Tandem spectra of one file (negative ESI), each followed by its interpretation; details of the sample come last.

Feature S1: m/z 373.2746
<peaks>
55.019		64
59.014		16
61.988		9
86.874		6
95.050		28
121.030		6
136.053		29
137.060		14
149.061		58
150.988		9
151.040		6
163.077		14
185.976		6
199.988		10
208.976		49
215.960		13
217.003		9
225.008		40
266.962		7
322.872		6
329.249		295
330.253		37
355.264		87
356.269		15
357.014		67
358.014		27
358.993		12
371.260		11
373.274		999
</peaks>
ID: Likely formula C24H38O3 ([M-H]-, ion C24H37O3-). Collision energy 27.5.
Peaks: 373.274 = C24H37O3- precursor; 355.264 = C24H35O2-; 329.249 = C22H33O2-; 163.077 = C10H11O2-; 149.061 = C9H9O2-; 137.060 = C8H9O2-; 95.050 = C6H7O-; 59.014 = C2H3O2-; 55.019 = C3H3O-
Candidates for C24H38O3 [M-H]-, with the chance of each: Cc1c(O)cc(CCCCCCCC=CCC=CCCCC(C)O)cc1O (in silico) 0.18; not listed 0.82

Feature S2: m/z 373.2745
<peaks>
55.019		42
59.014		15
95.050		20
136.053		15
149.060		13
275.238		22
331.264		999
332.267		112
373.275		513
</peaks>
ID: Likely formula C24H38O3 ([M-H]-, ion C24H37O3-). Class: Phenol esters. Collision energy 27.5.
Peaks: 373.275 = C24H37O3- precursor; 331.264 = C22H35O2-; 55.019 = C3H3O-
Candidates for C24H38O3 [M-H]-, with the chance of each: CCCCCCC=CCCCCCCCc1cc(O)c(C)c(OC(C)=O)c1 (in silico) 0.16; not listed 0.84

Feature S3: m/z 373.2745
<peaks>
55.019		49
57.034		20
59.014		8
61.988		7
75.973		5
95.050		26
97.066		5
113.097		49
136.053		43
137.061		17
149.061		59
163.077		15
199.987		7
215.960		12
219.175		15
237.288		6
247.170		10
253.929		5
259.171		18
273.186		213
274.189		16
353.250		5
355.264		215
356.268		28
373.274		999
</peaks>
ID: Likely formula C24H38O3 ([M-H]-, ion C24H37O3-). Collision energy 27.5.
Peaks: 373.274 = C24H37O3- precursor; 355.264 = C24H35O2-; 273.186 = C18H25O2-; 259.171 = C17H23O2-; 247.170 = C16H23O2-; 219.175 = C15H23O-; 163.077 = C10H11O2-; 149.061 = C9H9O2-; 137.061 = C8H9O2-; 136.053 = C8H8O2-•; 113.097 = C7H13O-; 95.050 = C6H7O-; 57.034 = C3H5O-; 55.019 = C3H3O-

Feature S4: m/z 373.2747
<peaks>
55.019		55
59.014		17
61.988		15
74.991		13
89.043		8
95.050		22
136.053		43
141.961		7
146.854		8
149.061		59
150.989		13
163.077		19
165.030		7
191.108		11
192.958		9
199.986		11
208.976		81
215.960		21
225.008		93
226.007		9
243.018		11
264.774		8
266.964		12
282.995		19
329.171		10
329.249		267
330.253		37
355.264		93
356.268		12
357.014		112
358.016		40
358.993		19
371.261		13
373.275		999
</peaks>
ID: Likely formula C24H38O3 ([M-H]-, ion C24H37O3-). Collision energy 27.5.
Peaks: 373.275 = C24H37O3- precursor; 355.264 = C24H35O2-; 329.249 = C22H33O2-; 191.108 = C12H15O2-; 163.077 = C10H11O2-; 149.061 = C9H9O2-; 136.053 = C8H8O2-•; 95.050 = C6H7O-; 59.014 = C2H3O2-; 55.019 = C3H3O-
Candidates for C24H38O3 [M-H]-, with the chance of each: Cc1c(O)cc(CCCCCCCC=CCC=CCCCC(C)O)cc1O (in silico) 0.18; not listed 0.82

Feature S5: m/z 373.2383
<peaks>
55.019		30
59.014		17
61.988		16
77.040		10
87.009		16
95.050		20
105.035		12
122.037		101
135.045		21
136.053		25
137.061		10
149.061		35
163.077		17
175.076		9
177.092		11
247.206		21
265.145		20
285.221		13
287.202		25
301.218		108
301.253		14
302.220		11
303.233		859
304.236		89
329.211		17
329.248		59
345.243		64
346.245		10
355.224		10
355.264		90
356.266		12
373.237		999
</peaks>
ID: Likely formula C23H34O4 ([M-H]-, ion C23H33O4-). Collision energy 27.5.
Peaks: 373.237 = C23H33O4- precursor; 345.243 = C22H33O3-; 329.248 = C22H33O2-; 303.233 = C20H31O2-; 301.218 = C20H29O2-; 149.061 = C9H9O2-; 122.037 = C7H6O2-•

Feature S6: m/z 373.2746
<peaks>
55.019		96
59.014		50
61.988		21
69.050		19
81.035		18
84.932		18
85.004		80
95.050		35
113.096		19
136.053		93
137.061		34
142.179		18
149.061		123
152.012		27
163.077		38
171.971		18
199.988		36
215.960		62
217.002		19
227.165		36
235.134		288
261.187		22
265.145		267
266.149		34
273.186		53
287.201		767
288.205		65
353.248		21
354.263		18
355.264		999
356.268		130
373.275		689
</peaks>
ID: Likely formula C24H38O3 ([M-H]-, ion C24H37O3-). Collision energy 27.5.
Peaks: 373.275 = C24H37O3- precursor; 355.264 = C24H35O2-; 287.201 = C19H27O2-; 273.186 = C18H25O2-; 235.134 = C14H19O3-; 149.061 = C9H9O2-; 59.014 = C2H3O2-; 55.019 = C3H3O-

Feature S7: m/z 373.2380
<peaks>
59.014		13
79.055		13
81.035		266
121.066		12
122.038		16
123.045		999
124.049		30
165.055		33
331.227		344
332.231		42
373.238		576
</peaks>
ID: Ion formula probably C23H33O4-. Collision energy 27.5.
Peaks: 373.238 = C23H33O4- precursor; 331.227 = C21H31O3-; 123.045 = C7H7O2-; 81.035 = C5H5O-

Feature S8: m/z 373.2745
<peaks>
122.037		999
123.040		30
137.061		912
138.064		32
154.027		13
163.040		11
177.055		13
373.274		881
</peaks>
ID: Ion formula probably C24H37O3-. Collision energy 27.5.
Peaks: 373.274 = C24H37O3- precursor; 137.061 = C8H9O2-; 122.037 = C7H6O2-•

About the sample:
Organism listed for the study: Ardisia japonica
MS platform: Q Exactive
Project: Reference metabolome of Ardisia japonica, several tissues, redundant spectra removed
